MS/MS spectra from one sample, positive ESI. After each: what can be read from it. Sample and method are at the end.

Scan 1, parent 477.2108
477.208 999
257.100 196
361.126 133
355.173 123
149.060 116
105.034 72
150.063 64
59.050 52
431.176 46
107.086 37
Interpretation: Ion C23H34NaO9+, likely [M+Na]+ of C23H34O9; structure open. Likely class: Benzene and substituted derivatives. Estimated probability 0.93. tR 276 s.
Assigned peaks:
477.208 C23H34NaO9+ (precursor)
361.126 C17H22NaO7+
355.173 C16H28NaO7+
257.100 C10H18NaO6+
149.060 C9H9O2+
107.086 C8H11+
105.034 C7H5O+
59.050 C3H7O+

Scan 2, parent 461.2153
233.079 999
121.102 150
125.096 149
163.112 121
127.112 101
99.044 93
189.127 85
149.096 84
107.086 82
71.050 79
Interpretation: The ion is C23H34NaO8+. Estimated probability 0.93. tR 250 s.
Assigned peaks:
233.079 C11H14NaO4+
189.127 C13H17O+
163.112 C11H15O+
149.096 C10H13O+
127.112 C8H15O+
125.096 C8H13O+
121.102 C9H13+
107.086 C8H11+
99.044 C5H7O2+
71.050 C4H7O+

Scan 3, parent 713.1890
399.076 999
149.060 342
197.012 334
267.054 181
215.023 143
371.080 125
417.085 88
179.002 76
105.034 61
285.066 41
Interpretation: Unknown. tR 293 s.

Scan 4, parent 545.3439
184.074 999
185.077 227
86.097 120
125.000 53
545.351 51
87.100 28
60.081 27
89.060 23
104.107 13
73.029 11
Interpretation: No confident match or formula. tR 306 s.

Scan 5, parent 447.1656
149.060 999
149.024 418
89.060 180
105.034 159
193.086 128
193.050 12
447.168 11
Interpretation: Ion formula probably C23H27O9+. Likely class: Benzene and substituted derivatives. Estimated probability 0.90. tR 252 s.
Assigned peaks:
447.168 C23H27O9+ (precursor)
193.086 C11H13O3+
149.060 C9H9O2+
149.024 C8H5O3+
105.034 C7H5O+
89.060 C4H9O2+

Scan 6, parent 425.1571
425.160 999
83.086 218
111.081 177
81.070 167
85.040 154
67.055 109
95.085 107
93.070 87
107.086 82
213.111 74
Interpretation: The ion is C22H26NaO7+. Estimated probability 0.90. tR 257 s.
Assigned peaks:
425.160 C22H26NaO7+ (precursor)
111.081 C7H11O+
107.086 C8H11+
95.085 C7H11+
93.070 C7H9+
83.086 C6H11+
81.070 C6H9+
67.055 C5H7+

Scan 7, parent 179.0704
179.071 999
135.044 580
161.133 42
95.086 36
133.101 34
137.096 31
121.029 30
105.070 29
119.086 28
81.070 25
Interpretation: The ion is C10H11O3+. Estimated probability 0.99. tR 247 s.
Assigned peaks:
179.071 C10H11O3+ (precursor)
135.044 C8H7O2+ (C2H4O lost)
121.029 C7H5O2+ (C3H6O lost)
105.070 C8H9+ (C2H2O3 lost)
95.086 C7H11+ (C3O3 lost)
81.070 C6H9+ (C4H2O3 lost)

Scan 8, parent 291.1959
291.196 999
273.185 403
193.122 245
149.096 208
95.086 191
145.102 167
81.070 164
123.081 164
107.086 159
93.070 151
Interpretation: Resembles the [M+H-2H2O]+ spectrum of FA 18:2;O3 (m/z 293.2111); the precursor differs by -H2. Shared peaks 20, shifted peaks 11. That gives C18H27O3+. Treat the relationship as a lead only. tR 240 s.
Assigned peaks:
291.196 C18H27O3+ (precursor)
273.185 C18H25O2+ (H2O lost)
149.096 C10H13O+
145.102 C11H13+
123.081 C8H11O+
107.086 C8H11+
95.086 C7H11+
93.070 C7H9+
81.070 C6H9+

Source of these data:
Source: Homo sapiens
MS platform: Q Exactive
Treatment: bacteriophage therapy with antibiotics
Method: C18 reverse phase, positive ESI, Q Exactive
Material: skin swab
Time: day 5
Extract: ethanol-water (1:1)
Clinical group: Staphylococcus aureus device infection
Project: Bacteriophage
